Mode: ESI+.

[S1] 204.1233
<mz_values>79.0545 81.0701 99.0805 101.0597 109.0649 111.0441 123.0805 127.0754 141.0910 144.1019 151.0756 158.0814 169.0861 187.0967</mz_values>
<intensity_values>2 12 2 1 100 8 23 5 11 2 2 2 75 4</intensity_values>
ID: Ion formula C9H18NO4+; adduct and structure open. Likely class: Lactones. Retention time: 3.1 min.

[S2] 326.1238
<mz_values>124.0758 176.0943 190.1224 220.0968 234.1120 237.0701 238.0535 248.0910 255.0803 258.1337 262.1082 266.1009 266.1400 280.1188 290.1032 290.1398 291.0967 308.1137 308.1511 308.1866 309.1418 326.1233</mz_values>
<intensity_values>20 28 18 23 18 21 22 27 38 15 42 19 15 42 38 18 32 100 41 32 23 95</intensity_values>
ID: Ion C15H20NO7+, likely [M+H]+ of C15H19NO7; structure open. Retention time: 3.2 min.

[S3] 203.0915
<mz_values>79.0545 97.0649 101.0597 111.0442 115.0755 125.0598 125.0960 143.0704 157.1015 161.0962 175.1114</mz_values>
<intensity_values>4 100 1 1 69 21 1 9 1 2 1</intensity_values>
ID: Ion formula C9H15O5+; adduct and structure open. Retention time: 3.4 min.

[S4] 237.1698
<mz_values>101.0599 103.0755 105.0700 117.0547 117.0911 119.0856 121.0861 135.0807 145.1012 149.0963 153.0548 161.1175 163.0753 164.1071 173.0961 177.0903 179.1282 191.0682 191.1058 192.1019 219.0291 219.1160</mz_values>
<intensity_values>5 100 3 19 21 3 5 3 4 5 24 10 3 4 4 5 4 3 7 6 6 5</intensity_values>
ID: Ion C11H25O5+, likely [M+H]+ of C11H24O5; structure open. Likely class: Organooxygen compounds. Retention time: 3.8 min.

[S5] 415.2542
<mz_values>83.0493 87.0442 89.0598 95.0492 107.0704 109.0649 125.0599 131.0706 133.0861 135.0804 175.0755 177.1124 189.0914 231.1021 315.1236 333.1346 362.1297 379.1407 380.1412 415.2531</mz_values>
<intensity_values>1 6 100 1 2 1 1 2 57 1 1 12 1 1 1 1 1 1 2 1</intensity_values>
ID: Ion formula C18H39O10+; adduct and structure open. Likely class: Organooxygen compounds. Retention time: 3.9 min.

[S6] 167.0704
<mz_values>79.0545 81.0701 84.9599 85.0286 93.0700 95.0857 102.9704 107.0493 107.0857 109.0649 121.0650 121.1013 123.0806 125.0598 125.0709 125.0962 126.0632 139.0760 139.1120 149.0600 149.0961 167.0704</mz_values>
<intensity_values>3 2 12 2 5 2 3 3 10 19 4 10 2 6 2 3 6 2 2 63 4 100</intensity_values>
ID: Ion C9H11O3+, likely [M+H]+ of C9H10O3; structure open. Retention time: 3.9 min.

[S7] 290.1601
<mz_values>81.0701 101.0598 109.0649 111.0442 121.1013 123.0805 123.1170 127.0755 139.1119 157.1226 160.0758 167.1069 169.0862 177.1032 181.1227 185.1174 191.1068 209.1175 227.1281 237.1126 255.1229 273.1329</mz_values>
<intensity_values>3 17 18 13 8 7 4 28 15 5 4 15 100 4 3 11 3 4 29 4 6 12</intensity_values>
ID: Ion formula C13H24NO6+; adduct and structure open. Retention time: 3.9 min.

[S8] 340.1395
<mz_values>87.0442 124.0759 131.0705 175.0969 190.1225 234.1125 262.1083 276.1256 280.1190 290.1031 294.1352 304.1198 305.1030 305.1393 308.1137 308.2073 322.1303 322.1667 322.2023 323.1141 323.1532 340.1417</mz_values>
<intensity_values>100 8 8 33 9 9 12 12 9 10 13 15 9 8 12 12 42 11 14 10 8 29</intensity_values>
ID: Ion formula C16H22NO7+; adduct and structure open. Retention time: 4.0 min.

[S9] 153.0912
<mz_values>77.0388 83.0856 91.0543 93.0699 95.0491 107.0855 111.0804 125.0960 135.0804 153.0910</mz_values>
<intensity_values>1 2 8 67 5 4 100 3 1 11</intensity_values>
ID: Ion formula C9H13O2+; adduct and structure open. Retention time: 4.1 min.

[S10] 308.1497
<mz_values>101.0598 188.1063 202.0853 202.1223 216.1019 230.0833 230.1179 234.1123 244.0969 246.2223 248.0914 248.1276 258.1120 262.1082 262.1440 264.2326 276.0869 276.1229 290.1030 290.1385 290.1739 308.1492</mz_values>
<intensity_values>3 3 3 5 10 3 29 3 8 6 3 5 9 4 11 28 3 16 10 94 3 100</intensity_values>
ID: Ion formula C16H22NO5+; adduct and structure open. Retention time: 4.4 min.

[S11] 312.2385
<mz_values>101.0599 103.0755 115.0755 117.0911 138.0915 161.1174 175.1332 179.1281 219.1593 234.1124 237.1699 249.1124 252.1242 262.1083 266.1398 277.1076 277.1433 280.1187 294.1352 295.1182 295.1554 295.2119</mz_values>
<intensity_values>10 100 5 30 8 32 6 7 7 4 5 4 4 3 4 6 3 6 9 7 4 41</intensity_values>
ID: Ion C14H34NO6+, likely [M+NH4]+ of C14H30O6; structure open. Retention time: 4.8 min.

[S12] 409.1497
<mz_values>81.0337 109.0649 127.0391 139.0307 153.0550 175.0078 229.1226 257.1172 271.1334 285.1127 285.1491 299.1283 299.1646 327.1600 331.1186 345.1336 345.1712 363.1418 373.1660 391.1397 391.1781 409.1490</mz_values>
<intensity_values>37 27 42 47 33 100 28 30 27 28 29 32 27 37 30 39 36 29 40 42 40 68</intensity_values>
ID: Ion C20H25O9+, likely [M+H]+ of C20H24O9; structure open. Retention time: 5.3 min.

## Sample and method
Source given for the study: environmental samples
Acquired on: Q Exactive
Material: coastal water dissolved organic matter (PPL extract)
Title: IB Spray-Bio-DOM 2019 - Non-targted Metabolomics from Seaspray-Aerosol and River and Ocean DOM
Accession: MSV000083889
